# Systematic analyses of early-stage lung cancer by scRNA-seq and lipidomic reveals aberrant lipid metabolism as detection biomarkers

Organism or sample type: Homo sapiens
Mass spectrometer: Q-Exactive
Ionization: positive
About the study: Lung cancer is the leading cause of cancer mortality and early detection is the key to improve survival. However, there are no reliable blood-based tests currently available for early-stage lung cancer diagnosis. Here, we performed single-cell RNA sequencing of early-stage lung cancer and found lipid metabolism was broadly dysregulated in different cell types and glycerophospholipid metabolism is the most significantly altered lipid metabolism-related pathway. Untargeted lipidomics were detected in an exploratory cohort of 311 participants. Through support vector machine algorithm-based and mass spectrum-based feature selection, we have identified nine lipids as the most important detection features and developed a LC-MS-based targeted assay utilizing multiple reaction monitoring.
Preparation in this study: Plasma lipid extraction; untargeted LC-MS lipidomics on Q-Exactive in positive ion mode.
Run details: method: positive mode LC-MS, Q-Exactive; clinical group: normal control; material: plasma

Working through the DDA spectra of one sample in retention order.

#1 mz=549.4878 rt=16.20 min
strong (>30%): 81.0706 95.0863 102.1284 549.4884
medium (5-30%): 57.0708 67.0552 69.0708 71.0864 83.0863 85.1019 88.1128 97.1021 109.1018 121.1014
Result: Ion C35H65O4+, likely [M+H-H2O]+ of C35H66O5; structure open. Class: Glycerolipids. (p = 0.94).
Peak assignments: 57.0708 C4H9+; 67.0552 C5H7+; 69.0708 C5H9+; 71.0864 C5H11+; 81.0706 C6H9+; 83.0863 C6H11+; 85.1019 C6H13+; 95.0863 C7H11+; 97.1021 C7H13+; 109.1018 C8H13+; 121.1014 C9H13+; 549.4884 C35H65O4+ precursor

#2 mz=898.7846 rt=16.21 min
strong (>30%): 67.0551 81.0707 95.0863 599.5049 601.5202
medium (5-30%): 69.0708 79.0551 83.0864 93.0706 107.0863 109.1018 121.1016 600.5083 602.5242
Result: Level 3: TG 54:5 | C57H100O6 | [M+NH4]+.
Peak assignments: 67.0551 C5H7+; 69.0708 C5H9+; 79.0551 C6H7+; 81.0707 C6H9+; 83.0864 C6H11+; 93.0706 C7H9+; 95.0863 C7H11+; 107.0863 C8H11+; 109.1018 C8H13+; 121.1016 C9H13+; 599.5049 C39H67O4+; 601.5202 C39H69O4+

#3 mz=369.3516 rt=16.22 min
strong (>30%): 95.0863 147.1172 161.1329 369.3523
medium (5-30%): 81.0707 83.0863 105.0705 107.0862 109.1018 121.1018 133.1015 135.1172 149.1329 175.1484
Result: Composition C27H45+; not identified further. Class: Steroids and steroid derivatives. (p = 1.00).
Peak assignments: 81.0707 C6H9+; 83.0863 C6H11+; 95.0863 C7H11+; 105.0705 C8H9+; 107.0862 C8H11+; 109.1018 C8H13+; 121.1018 C9H13+; 133.1015 C10H13+; 135.1172 C10H15+; 147.1172 C11H15+; 149.1329 C11H17+; 161.1329 C12H17+; 175.1484 C13H19+ (loss of C14H26); 369.3523 C27H45+ precursor

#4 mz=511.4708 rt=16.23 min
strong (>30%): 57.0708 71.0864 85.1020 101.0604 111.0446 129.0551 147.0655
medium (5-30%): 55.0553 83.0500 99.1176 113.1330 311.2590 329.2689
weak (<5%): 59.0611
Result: Composition C32H63O4+; not identified further. Class: Fatty Acyls. (p = 0.99).
Peak assignments: 55.0553 C4H7+; 57.0708 C4H9+; 71.0864 C5H11+; 83.0500 C5H7O+; 85.1020 C6H13+; 99.1176 C7H15+; 101.0604 C5H9O2+; 111.0446 C6H7O2+; 113.1330 C8H17+; 129.0551 C6H9O3+; 147.0655 C6H11O4+; 311.2590 C19H35O3+; 329.2689 C19H37O4+ (loss of C13H26)

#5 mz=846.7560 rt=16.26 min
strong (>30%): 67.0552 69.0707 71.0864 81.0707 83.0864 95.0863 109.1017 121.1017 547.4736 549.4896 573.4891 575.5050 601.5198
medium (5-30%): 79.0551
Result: Level 3: TG 50:3 | C53H96O6 | [M+NH4]+. Sum composition; the individual chains are not resolved.
Peak assignments: 67.0552 C5H7+; 69.0707 C5H9+; 71.0864 C5H11+; 79.0551 C6H7+; 81.0707 C6H9+; 83.0864 C6H11+; 95.0863 C7H11+; 109.1017 C8H13+; 121.1017 C9H13+; 547.4736 C35H63O4+; 549.4896 C35H65O4+; 573.4891 C37H65O4+; 575.5050 C37H67O4+; 601.5198 C39H69O4+

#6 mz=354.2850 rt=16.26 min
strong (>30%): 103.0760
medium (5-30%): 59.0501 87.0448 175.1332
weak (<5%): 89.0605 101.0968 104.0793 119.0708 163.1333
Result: Ion C17H40NO6+, likely [M+NH4]+ of C17H36O6; structure open. Class: Organooxygen compounds. (p = 0.95).
Ranked candidates for C17H36O6 [M+NH4]+: CCCCOCCOCCOCOCCOCCOCCCC 42%; none of these 58%
Peak assignments: 59.0501 C3H7O+; 87.0448 C4H7O2+; 103.0760 C5H11O2+; 175.1332 C9H19O3+ (loss of C8H21NO3)

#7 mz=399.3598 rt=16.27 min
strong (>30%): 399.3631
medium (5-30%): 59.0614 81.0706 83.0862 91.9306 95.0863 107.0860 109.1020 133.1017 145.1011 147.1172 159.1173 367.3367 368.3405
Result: Composition C28H47O+; not identified further. Class: Steroids and steroid derivatives. (p = 0.99).
Ranked candidates for C28H46O [M+H]+: COC1CCC2(C)C(=CC=C3C2CCC2(C)C3CCC2C(C)CCCC(C)C)C1 25%; C=C1CCC(OC)CC1=CC=C1CCCC2(C)C1CCC2C(C)CCCC(C)C 6%; COC1CC2C3CCC(C(C)CC=CC(C)C)C3(C)CCC2C2(C)CCC3CC312 4%; none of these 65%
Peak assignments: 81.0706 C6H9+; 83.0862 C6H11+; 95.0863 C7H11+; 107.0860 C8H11+; 109.1020 C8H13+; 133.1017 C10H13+; 145.1011 C11H13+; 147.1172 C11H15+; 159.1173 C12H15+; 367.3367 C27H43+ (loss of CH4O); 399.3631 C28H47O+ precursor

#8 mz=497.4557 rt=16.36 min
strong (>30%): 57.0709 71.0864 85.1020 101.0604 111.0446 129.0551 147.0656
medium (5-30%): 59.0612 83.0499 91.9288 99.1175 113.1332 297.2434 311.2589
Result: Composition C31H61O4+; not identified further. Class: Fatty Acyls. (p = 0.99).
Peak assignments: 57.0709 C4H9+; 71.0864 C5H11+; 83.0499 C5H7O+; 85.1020 C6H13+; 99.1175 C7H15+; 101.0604 C5H9O2+; 111.0446 C6H7O2+; 113.1332 C8H17+; 129.0551 C6H9O3+; 147.0656 C6H11O4+; 297.2434 C18H33O3+; 311.2589 C19H35O3+ (loss of C12H26O)

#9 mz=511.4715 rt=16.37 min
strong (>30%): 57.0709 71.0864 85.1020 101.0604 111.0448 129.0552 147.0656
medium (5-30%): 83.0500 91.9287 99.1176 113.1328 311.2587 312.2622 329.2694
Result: Composition C32H63O4+; not identified further. Class: Fatty Acyls. (p = 0.99).
Peak assignments: 57.0709 C4H9+; 71.0864 C5H11+; 83.0500 C5H7O+; 85.1020 C6H13+; 99.1176 C7H15+; 101.0604 C5H9O2+; 111.0448 C6H7O2+; 113.1328 C8H17+; 129.0552 C6H9O3+; 147.0656 C6H11O4+; 311.2587 C19H35O3+; 329.2694 C19H37O4+ (loss of C13H26)

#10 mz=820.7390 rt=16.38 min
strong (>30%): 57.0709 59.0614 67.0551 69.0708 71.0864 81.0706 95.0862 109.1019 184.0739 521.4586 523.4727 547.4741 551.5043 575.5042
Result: Formula only (level 4): ion C51H98NO6+; adduct uncertain.
Peak assignments: 57.0709 C4H9+; 67.0551 C5H7+; 69.0708 C5H9+; 71.0864 C5H11+; 81.0706 C6H9+; 95.0862 C7H11+; 109.1019 C8H13+; 521.4586 C33H61O4+; 523.4727 C33H63O4+; 547.4741 C35H63O4+; 551.5043 C35H67O4+; 575.5042 C37H67O4+

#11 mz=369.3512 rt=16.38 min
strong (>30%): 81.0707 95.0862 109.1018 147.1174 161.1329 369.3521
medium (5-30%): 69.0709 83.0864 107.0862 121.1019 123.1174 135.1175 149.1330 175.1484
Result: Composition C27H45+; not identified further. Class: Steroids and steroid derivatives. May be an in-source fragment. (p = 1.00).
Peak assignments: 69.0709 C5H9+; 81.0707 C6H9+; 83.0864 C6H11+; 95.0862 C7H11+; 107.0862 C8H11+; 109.1018 C8H13+; 121.1019 C9H13+; 123.1174 C9H15+; 135.1175 C10H15+; 147.1174 C11H15+; 149.1330 C11H17+; 161.1329 C12H17+; 175.1484 C13H19+ (loss of C14H26); 369.3521 C27H45+ precursor

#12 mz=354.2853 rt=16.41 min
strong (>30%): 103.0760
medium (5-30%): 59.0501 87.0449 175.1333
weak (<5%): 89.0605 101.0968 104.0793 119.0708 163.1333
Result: Ion C17H40NO6+, likely [M+NH4]+ of C17H36O6; structure open. Class: Organooxygen compounds. (p = 0.95).
Ranked candidates for C17H36O6 [M+NH4]+: CCCCOCCOCCOCOCCOCCOCCCC 42%; none of these 58%
Peak assignments: 59.0501 C3H7O+; 87.0449 C4H7O2+; 103.0760 C5H11O2+; 175.1333 C9H19O3+ (loss of C8H21NO3)

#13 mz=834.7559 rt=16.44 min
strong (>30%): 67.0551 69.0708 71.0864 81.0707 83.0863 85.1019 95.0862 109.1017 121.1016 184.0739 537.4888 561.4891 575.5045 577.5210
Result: The ion is best explained as C52H100NO6+.
Peak assignments: 67.0551 C5H7+; 69.0708 C5H9+; 71.0864 C5H11+; 81.0707 C6H9+; 83.0863 C6H11+; 85.1019 C6H13+; 95.0862 C7H11+; 109.1017 C8H13+; 121.1016 C9H13+; 537.4888 C34H65O4+; 561.4891 C36H65O4+; 575.5045 C37H67O4+; 577.5210 C37H69O4+

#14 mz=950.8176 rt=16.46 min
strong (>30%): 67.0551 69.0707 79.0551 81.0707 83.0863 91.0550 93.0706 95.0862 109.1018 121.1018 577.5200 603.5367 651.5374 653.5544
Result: [M+NH4]+ of TG 58:7, C61H104O6 (rule-based lipid annotation).
Peak assignments: 67.0551 C5H7+; 69.0707 C5H9+; 79.0551 C6H7+; 81.0707 C6H9+; 83.0863 C6H11+; 91.0550 C7H7+; 93.0706 C7H9+; 95.0862 C7H11+; 109.1018 C8H13+; 121.1018 C9H13+; 577.5200 C37H69O4+; 603.5367 C39H71O4+; 651.5374 C43H71O4+; 653.5544 C43H73O4+

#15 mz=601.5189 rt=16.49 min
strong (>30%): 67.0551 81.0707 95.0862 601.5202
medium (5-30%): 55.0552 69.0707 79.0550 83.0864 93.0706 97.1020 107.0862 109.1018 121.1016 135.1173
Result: Ion C39H69O4+, likely [M+H-H2O]+ of C39H70O5; structure open. Class: Glycerolipids. (p = 0.91).
Peak assignments: 55.0552 C4H7+; 67.0551 C5H7+; 69.0707 C5H9+; 79.0550 C6H7+; 81.0707 C6H9+; 83.0864 C6H11+; 93.0706 C7H9+; 95.0862 C7H11+; 97.1020 C7H13+; 107.0862 C8H11+; 109.1018 C8H13+; 121.1016 C9H13+; 135.1173 C10H15+; 601.5202 C39H69O4+ precursor

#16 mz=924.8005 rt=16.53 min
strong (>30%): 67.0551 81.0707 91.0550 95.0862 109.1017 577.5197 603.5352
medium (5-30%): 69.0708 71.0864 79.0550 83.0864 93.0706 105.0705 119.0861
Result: Lipid: TG 56:6 (C59H102O6, [M+NH4]+).
Peak assignments: 67.0551 C5H7+; 69.0708 C5H9+; 71.0864 C5H11+; 79.0550 C6H7+; 81.0707 C6H9+; 83.0864 C6H11+; 91.0550 C7H7+; 93.0706 C7H9+; 95.0862 C7H11+; 105.0705 C8H9+; 109.1017 C8H13+; 119.0861 C9H11+; 577.5197 C37H69O4+; 603.5352 C39H71O4+

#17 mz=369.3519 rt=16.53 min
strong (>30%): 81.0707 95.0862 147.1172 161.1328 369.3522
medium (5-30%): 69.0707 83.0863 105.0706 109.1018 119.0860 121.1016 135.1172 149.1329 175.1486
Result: Composition C27H45+; not identified further. Class: Steroids and steroid derivatives. (p = 1.00).
Peak assignments: 69.0707 C5H9+; 81.0707 C6H9+; 83.0863 C6H11+; 95.0862 C7H11+; 105.0706 C8H9+; 109.1018 C8H13+; 119.0860 C9H11+; 121.1016 C9H13+; 135.1172 C10H15+; 147.1172 C11H15+; 149.1329 C11H17+; 161.1328 C12H17+; 175.1486 C13H19+ (loss of C14H26); 369.3522 C27H45+ precursor

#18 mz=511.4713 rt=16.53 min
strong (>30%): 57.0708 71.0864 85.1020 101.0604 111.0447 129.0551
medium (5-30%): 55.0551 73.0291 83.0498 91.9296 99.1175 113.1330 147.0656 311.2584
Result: Composition C32H63O4+; not identified further. Class: Fatty Acyls. (p = 0.99).
Peak assignments: 55.0551 C4H7+; 57.0708 C4H9+; 71.0864 C5H11+; 73.0291 C3H5O2+; 83.0498 C5H7O+; 85.1020 C6H13+; 99.1175 C7H15+; 101.0604 C5H9O2+; 111.0447 C6H7O2+; 113.1330 C8H17+; 129.0551 C6H9O3+; 147.0656 C6H11O4+; 311.2584 C19H35O3+

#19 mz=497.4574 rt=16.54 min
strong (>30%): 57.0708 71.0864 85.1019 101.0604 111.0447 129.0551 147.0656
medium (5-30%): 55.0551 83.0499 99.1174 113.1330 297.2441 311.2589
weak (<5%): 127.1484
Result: Composition C31H61O4+; not identified further. Class: Fatty Acyls. (p = 0.99).
Peak assignments: 55.0551 C4H7+; 57.0708 C4H9+; 71.0864 C5H11+; 83.0499 C5H7O+; 85.1019 C6H13+; 99.1174 C7H15+; 101.0604 C5H9O2+; 111.0447 C6H7O2+; 113.1330 C8H17+; 129.0551 C6H9O3+; 147.0656 C6H11O4+; 297.2441 C18H33O3+; 311.2589 C19H35O3+ (loss of C12H26O)

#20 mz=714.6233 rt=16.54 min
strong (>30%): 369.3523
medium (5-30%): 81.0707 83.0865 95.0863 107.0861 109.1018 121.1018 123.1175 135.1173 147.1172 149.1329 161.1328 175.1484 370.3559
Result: C49H76O2, [M+NH4]+: CE 22:6 or an isomer (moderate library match). Double-bond position and branching are not determined. Belongs to cholesteryl ester.
Peak assignments: 81.0707 C6H9+; 83.0865 C6H11+; 95.0863 C7H11+; 107.0861 C8H11+; 109.1018 C8H13+; 121.1018 C9H13+; 123.1175 C9H15+; 135.1173 C10H15+; 147.1172 C11H15+; 149.1329 C11H17+; 161.1328 C12H17+; 175.1484 C13H19+; 369.3523 C27H45+
